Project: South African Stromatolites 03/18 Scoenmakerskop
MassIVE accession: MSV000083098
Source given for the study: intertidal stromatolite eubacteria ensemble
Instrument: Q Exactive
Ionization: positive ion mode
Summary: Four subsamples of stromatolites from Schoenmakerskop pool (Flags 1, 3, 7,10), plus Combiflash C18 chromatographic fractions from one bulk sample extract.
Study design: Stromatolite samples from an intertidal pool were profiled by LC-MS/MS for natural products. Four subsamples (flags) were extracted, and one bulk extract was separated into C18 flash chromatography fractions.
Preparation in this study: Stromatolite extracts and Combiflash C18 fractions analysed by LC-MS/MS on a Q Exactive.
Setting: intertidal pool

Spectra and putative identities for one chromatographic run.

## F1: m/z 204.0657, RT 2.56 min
162.0552:100[C9H8NO2+ (loss of C2H2O)] 204.0659:82[C11H10NO3+ (precursor)] 190.0500:39[C10H8NO3+ (loss of CH2)] 139.9822:5 161.0600:2 169.0861:2
What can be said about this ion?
Likely formula C11H9NO3 ([M+H]+, ion C11H10NO3+). Confidence 0.97.
Possible structures for C11H9NO3 [M+H]+ (probability): methyl 4-oxo-1H-quinoline-2-carboxylate, COC(=O)c1cc(=O)c2ccccc2[nH]1, p=25%; something else, p=75%

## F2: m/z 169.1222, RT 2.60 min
127.1118:100[C8H15O+ (loss of C2H2O)] 111.0805:100[C7H11O+ (loss of C3H6O)] 109.1013:60[C8H13+ (loss of C2H4O2)] 169.1225:25[C10H17O2+ (precursor)] 109.0649:11[C7H9O+ (loss of C3H8O)] 86.9558:7 123.0804:5[C8H11O+ (loss of C2H6O)] 86.9638:4 81.0701:4 111.0440:3 151.1120:2
Annotation?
The ion is C10H17O2+. Confidence 1.00.

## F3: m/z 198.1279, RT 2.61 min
91.0543:100[C7H7+ (loss of C7H9N)] 198.1281:12[C14H16N+ (precursor)] 140.1434:10 181.1012:8[C14H13+ (loss of NH3)] 106.0652:4 180.1101:3 174.9854:2
Annotation?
The ion is C14H16N+. Likely class: Benzene and substituted derivatives. Confidence 1.00.

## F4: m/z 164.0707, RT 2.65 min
164.0708:100[C9H10NO2+ (precursor)] 136.0757:47[C8H10NO+ (loss of CO)] 108.0809:37[C7H10N+ (loss of C2O2)] 100.0244:32 93.0701:20[C7H9+ (loss of C2HNO2)] 118.0349:11 91.0543:8[C7H7+ (loss of C2H3NO2)] 95.0493:6[C6H7O+ (loss of C3H3NO)] 82.0136:4 140.9820:3 119.0491:3[C8H7O+ (loss of CH3NO)]
Identity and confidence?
The ion is C9H10NO2+. Confidence 1.00.

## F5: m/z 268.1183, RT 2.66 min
151.0756:100[C9H11O2+ (loss of C4H7NO3)] 194.0813:54[C10H12NO3+ (loss of C3H6O2)] 268.1184:17[C13H18NO5+ (precursor)] 119.0493:10[C8H7O+ (loss of C5H11NO4)] 91.0543:9[C7H7+ (loss of C6H11NO5)] 219.0655:8[C12H11O4+ (loss of CH7NO)] 236.0918:7[C12H14NO4+ (loss of CH4O)] 95.0496:3
What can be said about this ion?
The ion is C13H18NO5+. Confidence 1.00.

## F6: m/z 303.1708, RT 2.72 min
303.1707:100[C17H23N2O3+ (precursor)] 271.1444:91[C16H19N2O2+ (loss of CH4O)] 243.1497:27[C15H19N2O+ (loss of C2H4O2)] 201.1023:15[C12H13N2O+ (loss of C5H10O2)] 165.0887:5 202.1098:3 163.0730:2 187.0875:2 195.0998:2
Identity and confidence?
Likely formula C17H22N2O3 ([M+H]+, ion C17H23N2O3+). Confidence 0.96.

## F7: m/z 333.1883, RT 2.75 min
163.0728:100[C6H7N6+ (loss of C6H18O5)] 225.1097:24 239.1253:23[C9H15N6O2+ (loss of C3H10O3)] 195.0990:17 177.0884:10[C7H9N6+ (loss of C5H16O5)] 207.0991:5 209.1147:5 165.0885:4
Which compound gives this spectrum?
Likely formula C12H24N6O5 ([M+H]+, ion C12H25N6O5+). Confidence 0.98.
Possible structures for C12H24N6O5 [M+H]+ (probability): COCN(COC)c1nc(NCO)nc(N(COC)COC)n1, p=47%; COCNc1nc(N(CO)COC)nc(N(COC)COC)n1, p=30%; something else, p=23%

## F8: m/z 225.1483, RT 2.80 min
163.1118:100[C11H15O+ (loss of C2H6O2)] 109.0649:92[C7H9O+ (loss of C6H12O2)] 189.1274:68[C13H17O+ (loss of 2 H2O)] 163.0729:45 171.1169:43[C13H15+ (loss of 3 H2O)] 207.1380:36[C13H19O2+ (loss of H2O)] 145.1012:29[C11H13+ (loss of C2H8O3)] 225.1486:27[C13H21O3+ (precursor)] 149.0963:26[C10H13O+ (loss of C3H8O2)] 147.0807:25[C10H11O+ (loss of C3H10O2)] 147.1169:24[C11H15+ (loss of C2H6O3)] 137.0963:19[C9H13O+ (loss of C4H8O2)] 121.1011:18[C9H13+ (loss of C4H8O3)] 156.0934:16[C12H12+•] 119.0855:14[C9H11+ (loss of C4H10O3)] 107.0856:14[C8H11+ (loss of C5H10O3)] 123.0803:13[C8H11O+ (loss of C5H10O2)] 165.1275:11[C11H17O+ (loss of C2H4O2)] 159.1169:11[C12H15+ (loss of CH6O3)] 135.0805:9[C9H11O+ (loss of C4H10O2)] 161.1328:9[C12H17+ (loss of CH2O2 + H2O)] 131.0856:9[C10H11+ (loss of C3H10O3)] 109.1013:8[C8H13+ (loss of C5H8O3)] 105.0699:8[C8H9+ (loss of C5H12O3)] 99.0440:7[C5H7O2+ (loss of C8H14O)] 125.0960:7[C8H13O+ (loss of C5H8O2)] 165.0903:7[C10H13O2+ (loss of C3H8O)] 143.0858:5[C11H11+ (loss of C2H10O3)] 123.1167:5[C9H15+ (loss of C4H6O3)] 151.1119:5[C10H15O+ (loss of C3H6O2)] 133.1012:4[C10H13+ (loss of C3H8O3)] 95.0493:4[C6H7O+ (loss of C7H14O2)] 111.0803:4[C7H11O+ (loss of C6H10O2)] 93.0700:4[C7H9+ (loss of C6H12O3)] 179.1427:4 174.1042:4
Best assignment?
The ion is C13H21O3+. Confidence 1.00.

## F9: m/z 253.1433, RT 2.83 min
253.1435:100[C14H21O4+ (precursor)] 151.0757:13[C9H11O2+ (loss of C5H10O2)] 181.0861:12[C10H13O3+ (loss of C4H8O)] 175.1118:6[C12H15O+ (loss of C2H6O3)] 109.0650:5[C7H9O+ (loss of C7H12O3)] 133.1008:5[C10H13+ (loss of C4H8O4)] 147.1172:4[C11H15+ (loss of C3H6O4)] 137.0598:3[C8H9O2+ (loss of C6H12O2)] 163.0754:3[C10H11O2+ (loss of C4H10O2)] 107.0855:3[C8H11+ (loss of C6H10O4)] 93.0699:3[C7H9+ (loss of C7H12O4)] 135.0805:3[C9H11O+ (loss of C5H10O3)] 121.0648:3[C8H9O+ (loss of C6H12O3)] 85.0284:3[C4H5O2+ (loss of C10H16O2)] 119.0855:3[C9H11+ (loss of C5H10O4)] 217.1225:3[C14H17O2+ (loss of 2 H2O)] 157.1016:2[C12H13+ (loss of C2H8O4)] 83.0492:2[C5H7O+ (loss of C9H14O3)] 139.0756:2[C8H11O2+ (loss of C6H10O2)] 189.1279:2[C13H17O+ (loss of CH2O2 + H2O)] 149.0963:2[C10H13O+ (loss of C4H8O3)] 193.1218:2[C12H17O2+ (loss of C2H4O2)] 105.0700:2[C8H9+ (loss of C6H12O4)] 235.1335:2[C14H19O3+ (loss of H2O)] 121.1012:2[C9H13+ (loss of C5H8O4)] 123.0804:2[C8H11O+ (loss of C6H10O3)] 177.0919:2[C11H13O2+ (loss of C3H8O2)] 99.0438:1[C5H7O2+ (loss of C9H14O2)] 97.0648:1[C6H9O+ (loss of C8H12O3)] 133.0653:1[C9H9O+ (loss of C5H12O3)] 95.0493:1[C6H7O+ (loss of C8H14O3)] 159.0802:1[C11H11O+ (loss of C3H10O3)] 123.1170:1[C9H15+ (loss of C5H6O4)] 137.0963:1[C9H13O+ (loss of C5H8O3)] 159.1173:1[C12H15+ (loss of C2H6O4)] 91.0540:1[C7H7+ (loss of C7H14O4)]
Best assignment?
The ion is C14H21O4+. Confidence 0.96.

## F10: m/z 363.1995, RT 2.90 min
163.0728:100[C6H7N6+] 225.1097:46 195.0989:18[C7H11N6O+ (loss of C6H16O5)] 177.0883:14[C7H9N6+ (loss of C6H18O6)] 239.1253:12 207.0988:11 165.0884:11[C6H9N6+ (loss of C7H18O6)] 209.1146:8 301.1621:6[C11H21N6O4+ (loss of C2H6O2)] 271.1509:5[C10H19N6O3+ (loss of C3H8O3)] 349.1755:4 241.1409:3 90.9766:3
Which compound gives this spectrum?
Likely formula C13H26N6O6 ([M+H]+, ion C13H27N6O6+). Likely class: Organonitrogen compounds. Confidence 0.94.
Possible structures for C13H26N6O6 [M+H]+ (probability): COCN(CO)c1nc(N(CO)COC)nc(N(COC)COC)n1, p=47%; COCN(COC)c1nc(N(CO)CO)nc(N(COC)COC)n1, p=21%; COCN(CO)c1nc(N(COC)COC)nc(N(CO)C(C)O)n1, p=3%; something else, p=29%

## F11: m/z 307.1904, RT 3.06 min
121.1013:100[C9H13+ (loss of C9H14O4)] 151.0755:18[C9H11O2+ (loss of C9H16O2)] 107.0492:17[C7H7O+] 123.0805:13[C8H11O+ (loss of C10H16O3)] 153.0548:10[C8H9O3+ (loss of C10H18O)] 125.0598:9[C7H9O2+ (loss of C11H18O2)] 109.0649:9[C7H9O+ (loss of C11H18O3)] 105.0699:8[C8H9+] 139.1117:7[C9H15O+ (loss of C9H12O3)] 307.1913:7[C18H27O4+ (precursor)] 271.1696:6[C18H23O2+ (loss of 2 H2O)] 289.1800:5[C18H25O3+ (loss of H2O)] 93.0335:5[C6H5O+] 229.1590:5[C16H21O+ (loss of C2H6O3)] 79.0546:4 133.0649:4 93.0701:3 137.0959:3 253.1585:3 119.0856:3 211.1486:3 111.0441:2 95.0855:2 81.0700:2 91.0543:2 173.0963:2 145.1016:2
What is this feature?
The ion is C18H27O4+. Confidence 0.99.

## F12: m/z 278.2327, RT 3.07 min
278.2329:100[C14H32NO4+ (precursor)] 204.1597:15[C10H22NO3+ (loss of C4H10O)] 88.0759:10[C4H10NO+ (loss of C10H22O3)] 130.0863:6[C6H12NO2+ (loss of C8H20O2)] 86.0602:5[C4H8NO+ (loss of C10H24O3)] 186.1490:4 160.1334:4[C8H18NO2+ (loss of C6H14O2)] 260.2222:3[C14H30NO3+ (loss of H2O)] 112.0757:2[C6H10NO+ (loss of C8H22O3)] 114.0916:2[C6H12NO+ (loss of C8H20O3)] 188.1638:1[C10H22NO2+ (loss of C4H10O2)] 213.9223:1 75.0443:1
Which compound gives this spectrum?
Likely formula C14H31NO4 ([M+H]+, ion C14H32NO4+). Confidence 1.00.
Possible structures for C14H31NO4 [M+H]+ (probability): 1-butoxy-3-[(3-butoxy-2-hydroxypropyl)amino]propan-2-ol, CCCCOCC(O)CNCC(O)COCCCC, p=44%; something else, p=56%

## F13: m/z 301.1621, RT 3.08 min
163.0729:100[C6H7N6+ (loss of C5H14O4)] 177.0885:24 207.0991:11[C8H11N6O+ (loss of C3H10O3)] 195.0988:11[C7H11N6O+ (loss of C4H10O3)] 239.1250:7[C9H15N6O2+ (loss of C2H6O2)] 225.1097:6[C8H13N6O2+ (loss of C3H8O2)] 269.1303:5 165.0887:3 236.9214:3 209.1150:3 301.1635:3[C11H21N6O4+ (precursor)]
Identity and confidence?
Likely formula C11H20N6O4 ([M+H]+, ion C11H21N6O4+). Confidence 0.94.
Possible structures (probability): COCNc1nc(N(CO)COC)nc(N(CO)COC)n1 as [M+H-H2O]+, p=18%; COCNc1nc(NC(C)=O)nc(N(COC)COC)n1 as [M+H]+, p=7%; COCN(CO)c1nc(NCO)nc(N(COC)COC)n1 as [M+H-H2O]+, p=6%; COCNc1nc(N(C)COC)nc(N(C=O)COC)n1 as [M+H]+, p=4%; something else, p=65%

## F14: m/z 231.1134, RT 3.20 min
231.1132:100[C13H15N2O2+ (precursor)] 203.1181:60[C12H15N2O+ (loss of CO)] 186.0915:11[C12H12NO+ (loss of CH3NO)] 188.1083:11 161.0711:7[C9H9N2O+ (loss of C4H6O)] 96.0445:4[C5H6NO+ (loss of C8H9NO)] 188.0930:4 160.1127:3[C11H14N+ (loss of C2HNO2)] 175.0874:3[C10H11N2O+ (loss of C3H4O)] 214.0863:3[C13H12NO2+ (loss of NH3)] 203.0537:3 175.1235:2[C11H15N2+ (loss of C2O2)] 189.0385:2 122.0600:2 115.1393:2 213.1049:2 111.8920:2
Which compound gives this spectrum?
The ion is C13H15N2O2+. Confidence 0.99.

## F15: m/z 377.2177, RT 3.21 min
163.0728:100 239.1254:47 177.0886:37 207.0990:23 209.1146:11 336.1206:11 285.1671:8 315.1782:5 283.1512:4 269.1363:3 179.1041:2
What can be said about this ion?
Unknown.

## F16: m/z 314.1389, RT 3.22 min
177.0548:100[C10H9O3+ feruloyl acylium] 121.0649:31[C8H9O+ (*CCc1ccc(O)cc1)] 145.0285:26[C9H5O2+ (loss of C9H15NO2)] 314.1390:24[C18H20NO4+ (precursor)] 117.0337:2[C8H5O+ (loss of C10H15NO3)] 93.0700:2[C7H9+]
What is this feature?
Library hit: feruloyltyramine; C18H19NO4; [M+H]+; COc1cc(C=CC(=O)NCCc2ccc(O)cc2)ccc1O.

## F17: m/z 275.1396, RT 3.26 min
257.1288:100[C15H17N2O2+ (loss of H2O)] 242.1053:39[C14H14N2O2+•] 258.1129:37[C15H16NO3+ (loss of NH3)] 229.1338:33[C14H17N2O+ (loss of CH2O2)] 228.0894:25[C13H12N2O2+•] 229.0984:18[C13H13N2O2+ (loss of C2H6O)] 275.1394:13[C15H19N2O3+ (precursor)] 212.1073:11[C14H14NO+ (loss of CH5NO2)] 230.1179:10[C14H16NO2+ (loss of CH3NO)] 200.0947:6 239.1186:5[C15H15N2O+ (loss of 2 H2O)] 210.9507:5 240.1020:4[C15H14NO2+ (loss of H2O + NH3)] 184.1121:4[C13H14N+ (loss of C2H5NO3)] 241.0978:4 201.1389:3 197.0843:3 227.0824:3 202.1232:2 214.1093:2 201.1025:2 164.0707:2 213.0657:2
Best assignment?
Likely formula C15H18N2O3 ([M+H]+, ion C15H19N2O3+). Confidence 0.91.

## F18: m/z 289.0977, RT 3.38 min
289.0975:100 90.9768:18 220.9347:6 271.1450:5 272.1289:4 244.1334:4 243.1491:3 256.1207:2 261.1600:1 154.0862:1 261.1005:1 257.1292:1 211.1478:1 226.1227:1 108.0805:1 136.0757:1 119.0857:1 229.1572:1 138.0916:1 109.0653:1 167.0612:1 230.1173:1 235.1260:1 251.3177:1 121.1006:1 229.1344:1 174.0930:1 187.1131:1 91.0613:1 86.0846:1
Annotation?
Not annotated.
